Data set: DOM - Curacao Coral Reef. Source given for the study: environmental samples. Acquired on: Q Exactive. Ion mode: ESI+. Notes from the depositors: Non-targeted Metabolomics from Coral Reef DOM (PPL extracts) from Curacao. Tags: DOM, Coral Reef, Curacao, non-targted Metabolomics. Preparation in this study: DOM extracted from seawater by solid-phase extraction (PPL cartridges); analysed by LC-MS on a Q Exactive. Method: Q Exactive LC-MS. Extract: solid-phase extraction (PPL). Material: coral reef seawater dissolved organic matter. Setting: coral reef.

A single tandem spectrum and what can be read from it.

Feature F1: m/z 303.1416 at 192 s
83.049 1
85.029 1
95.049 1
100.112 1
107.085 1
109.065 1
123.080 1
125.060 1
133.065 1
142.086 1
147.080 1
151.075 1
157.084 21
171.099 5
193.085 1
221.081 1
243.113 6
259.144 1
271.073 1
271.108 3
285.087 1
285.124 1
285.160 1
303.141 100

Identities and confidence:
F1 (303.1416): Ion C12H24NaO7+, likely [M+Na]+ of C12H24O7; structure open. Another ion of the same compound would help confirm this. Confidence 0.92.
Peak assignments: 157.084 = C6H14NaO3+ | 171.099 = C7H16NaO3+ | 303.141 = C12H24NaO7+ (precursor)
